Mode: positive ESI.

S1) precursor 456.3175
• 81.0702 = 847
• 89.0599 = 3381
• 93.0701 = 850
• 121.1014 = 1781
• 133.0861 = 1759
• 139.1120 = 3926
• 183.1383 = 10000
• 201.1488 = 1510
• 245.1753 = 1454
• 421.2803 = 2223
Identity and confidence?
Ion C21H46NO9+, likely [M+NH4]+ of C21H42O9; structure open. (p = 0.99). tR 6.8 min.
Assigned peaks: 421.2803 C21H41O8+ loss of H2O + NH3 | 245.1753 C13H25O4+ | 201.1488 C11H21O3+ | 183.1383 C11H19O2+ | 139.1120 C9H15O+ | 133.0861 C6H13O3+ | 93.0701 C7H9+ | 89.0599 C4H9O2+ | 81.0702 C6H9+
Possible structures for C21H42O9 [M+NH4]+ (probability): 0.07 O=C(CCCCCCCCO)OCCOCCOCCOCCOCCOCCO (in silico) | 0.03 O=C(O)CCCCCCCCOCCOCCOCCOCCOCCOCCO (in silico) | 0.90 not listed

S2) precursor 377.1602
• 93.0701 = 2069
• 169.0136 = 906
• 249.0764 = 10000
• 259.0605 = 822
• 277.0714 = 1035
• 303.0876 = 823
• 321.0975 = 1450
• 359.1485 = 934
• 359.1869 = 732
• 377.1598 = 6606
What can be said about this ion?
Ion formula C20H25O7+; adduct and structure open. (p = 1.00). tR 6.8 min.
Assigned peaks: 377.1598 C20H25O7+ (precursor) | 321.0975 C16H17O7+ loss of C4H8 | 303.0876 C16H15O6+ loss of C4H10O | 277.0714 C14H13O6+ | 259.0605 C14H11O5+ | 249.0764 C13H13O5+ | 169.0136 C7H5O5+ | 93.0701 C7H9+

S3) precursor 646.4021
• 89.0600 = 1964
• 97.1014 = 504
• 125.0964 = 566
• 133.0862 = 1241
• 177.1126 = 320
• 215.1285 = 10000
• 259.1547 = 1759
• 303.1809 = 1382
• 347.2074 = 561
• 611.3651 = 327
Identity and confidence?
Ion C29H60NO14+, likely [M+NH4]+ of C29H56O14; structure open. (p = 0.99). tR 6.8 min.
Assigned peaks: 347.2074 C17H31O7+ | 303.1809 C15H27O6+ | 259.1547 C13H23O5+ | 215.1285 C11H19O4+ | 133.0862 C6H13O3+ | 125.0964 C8H13O+ | 97.1014 C7H13+ | 89.0600 C4H9O2+
Possible structures for C29H56O14 [M+NH4]+ (probability): 0.16 O=C(O)CCCCCCCC(=O)OCCOCCOCCOCCOCCOCCOCCOCCOCCOCCO (in silico) | 0.84 not listed

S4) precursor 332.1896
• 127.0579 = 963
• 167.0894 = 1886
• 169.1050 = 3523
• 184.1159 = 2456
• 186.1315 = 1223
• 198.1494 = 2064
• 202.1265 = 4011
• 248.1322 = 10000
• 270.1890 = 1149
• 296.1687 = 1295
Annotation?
Ion C16H30NO4S+, likely [M+H]+ of C16H29NO4S; structure open. (p = 0.90). tR 6.9 min.
Assigned peaks: 296.1687 C16H26NO2S+ loss of 2 H2O | 270.1890 C15H28NOS+ loss of CH2O3 | 248.1322 C11H22NO3S+ loss of C5H8O | 202.1265 C10H20NOS+ | 198.1494 C11H20NO2+ | 186.1315 C10H20NS+ | 184.1159 C10H18NS+ | 169.1050 C10H17S+ | 167.0894 C10H15S+ | 127.0579 C7H11S+

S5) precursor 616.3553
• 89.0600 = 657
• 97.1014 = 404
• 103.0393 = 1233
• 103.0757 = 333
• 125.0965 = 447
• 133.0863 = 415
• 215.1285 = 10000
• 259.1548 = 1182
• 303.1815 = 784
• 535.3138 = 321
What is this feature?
Ion C27H54NO14+, likely [M+NH4]+ of C27H50O14; structure open. Likely class: Carboxylic acids and derivatives. (p = 0.99). tR 6.9 min.
Assigned peaks: 303.1815 C15H27O6+ | 259.1548 C13H23O5+ | 215.1285 C11H19O4+ | 133.0863 C6H13O3+ | 125.0965 C8H13O+ | 103.0393 C4H7O3+ | 97.1014 C7H13+ | 89.0600 C4H9O2+

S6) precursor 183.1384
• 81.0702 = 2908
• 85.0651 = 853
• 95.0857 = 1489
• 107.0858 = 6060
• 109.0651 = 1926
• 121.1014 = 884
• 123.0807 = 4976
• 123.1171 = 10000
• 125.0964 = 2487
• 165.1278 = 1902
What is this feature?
Ion formula C11H19O2+; adduct and structure open. (p = 1.00). tR 6.9 min.
Assigned peaks: 165.1278 C11H17O+ loss of H2O | 125.0964 C8H13O+ loss of C3H6O | 123.1171 C9H15+ loss of C2H4O2 | 109.0651 C7H9O+ loss of C4H10O | 107.0858 C8H11+ loss of C3H8O2 | 95.0857 C7H11+ loss of C4H8O2 | 85.0651 C5H9O+ loss of C6H10O | 81.0702 C6H9+

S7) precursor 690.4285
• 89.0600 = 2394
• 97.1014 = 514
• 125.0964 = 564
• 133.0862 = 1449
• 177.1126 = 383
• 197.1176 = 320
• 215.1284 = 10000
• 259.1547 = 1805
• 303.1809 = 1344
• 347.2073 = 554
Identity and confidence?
Ion C31H64NO15+, likely [M+NH4]+ of C31H60O15; structure open. (p = 0.99). tR 6.9 min.
Assigned peaks: 347.2073 C17H31O7+ | 303.1809 C15H27O6+ | 259.1547 C13H23O5+ | 215.1284 C11H19O4+ | 133.0862 C6H13O3+ | 125.0964 C8H13O+ | 97.1014 C7H13+ | 89.0600 C4H9O2+
Possible structures for C31H60O15 [M+NH4]+ (probability): 0.20 O=C(O)CCCCCCCC(=O)OCCOCCOCCOCCOCCOCCOCCOCCOCCOCCOCCO (in silico) | 0.80 not listed

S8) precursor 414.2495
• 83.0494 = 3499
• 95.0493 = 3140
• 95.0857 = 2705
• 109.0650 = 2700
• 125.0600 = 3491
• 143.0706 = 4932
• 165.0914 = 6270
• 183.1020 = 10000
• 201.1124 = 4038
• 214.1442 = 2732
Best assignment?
Ion formula C21H36NO7+; adduct and structure open. (p = 1.00). tR 6.9 min.
Assigned peaks: 214.1442 C11H20NO3+ | 201.1124 C10H17O4+ | 183.1020 C10H15O3+ | 165.0914 C10H13O2+ | 143.0706 C7H11O3+ | 125.0600 C7H9O2+ | 109.0650 C7H9O+ | 95.0857 C7H11+ | 95.0493 C6H7O+ | 83.0494 C5H7O+

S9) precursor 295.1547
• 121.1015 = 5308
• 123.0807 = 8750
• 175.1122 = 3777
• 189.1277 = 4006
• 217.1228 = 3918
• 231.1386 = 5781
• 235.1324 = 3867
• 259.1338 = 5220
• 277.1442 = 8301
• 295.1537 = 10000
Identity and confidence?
Tentative composition C16H23O5+. (p = 0.89). tR 6.9 min.
Assigned peaks: 295.1537 C16H23O5+ (precursor) | 277.1442 C16H21O4+ loss of H2O | 259.1338 C16H19O3+ loss of 2 H2O | 231.1386 C15H19O2+ loss of CH2O2 + H2O | 217.1228 C14H17O2+ loss of C2H6O3 | 189.1277 C13H17O+ | 175.1122 C12H15O+

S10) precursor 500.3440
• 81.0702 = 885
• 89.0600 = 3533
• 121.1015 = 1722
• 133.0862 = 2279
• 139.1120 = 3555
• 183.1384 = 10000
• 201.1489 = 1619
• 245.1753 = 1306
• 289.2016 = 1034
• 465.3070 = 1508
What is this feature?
Ion C23H50NO10+, likely [M+NH4]+ of C23H46O10; structure open. (p = 0.99). tR 6.9 min.
Assigned peaks: 465.3070 C23H45O9+ loss of H2O + NH3 | 245.1753 C13H25O4+ | 201.1489 C11H21O3+ | 183.1384 C11H19O2+ | 139.1120 C9H15O+ | 133.0862 C6H13O3+ | 89.0600 C4H9O2+ | 81.0702 C6H9+

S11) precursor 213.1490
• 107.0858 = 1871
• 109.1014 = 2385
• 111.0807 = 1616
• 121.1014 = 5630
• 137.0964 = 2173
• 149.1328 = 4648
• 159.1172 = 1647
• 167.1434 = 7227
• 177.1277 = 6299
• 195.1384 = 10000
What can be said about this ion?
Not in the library, but it fragments like Loliolide (CC1(C)CC(O)CC2(C)OC(=O)C=C12) offset by +16.0313 = +CH4. (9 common, 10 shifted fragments) Likely C12H20O3, observed as [M+H]+. The link is tentative. tR 7.0 min.
Assigned peaks: 195.1384 C12H19O2+ loss of H2O | 177.1277 C12H17O+ loss of 2 H2O | 167.1434 C11H19O+ loss of CH2O2 | 159.1172 C12H15+ loss of 3 H2O | 149.1328 C11H17+ loss of CH2O2 + H2O | 137.0964 C9H13O+ loss of C3H8O2 | 111.0807 C7H11O+ | 109.1014 C8H13+ | 107.0858 C8H11+

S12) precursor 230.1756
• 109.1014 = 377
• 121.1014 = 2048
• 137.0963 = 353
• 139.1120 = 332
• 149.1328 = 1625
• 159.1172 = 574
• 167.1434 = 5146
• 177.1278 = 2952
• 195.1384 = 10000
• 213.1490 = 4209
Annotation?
Ion formula C12H24NO3+; adduct and structure open. Likely class: Lactones. (p = 1.00). tR 7.0 min.
Assigned peaks: 213.1490 C12H21O3+ loss of NH3 | 195.1384 C12H19O2+ loss of H2O + NH3 | 177.1278 C12H17O+ loss of 2 H2O + NH3 | 167.1434 C11H19O+ loss of CH5NO2 | 159.1172 C12H15+ loss of H9NO3 | 149.1328 C11H17+ loss of CH7NO3

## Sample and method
Source given for the study: environmental samples
Mass spectrometer: Q Exactive
Sample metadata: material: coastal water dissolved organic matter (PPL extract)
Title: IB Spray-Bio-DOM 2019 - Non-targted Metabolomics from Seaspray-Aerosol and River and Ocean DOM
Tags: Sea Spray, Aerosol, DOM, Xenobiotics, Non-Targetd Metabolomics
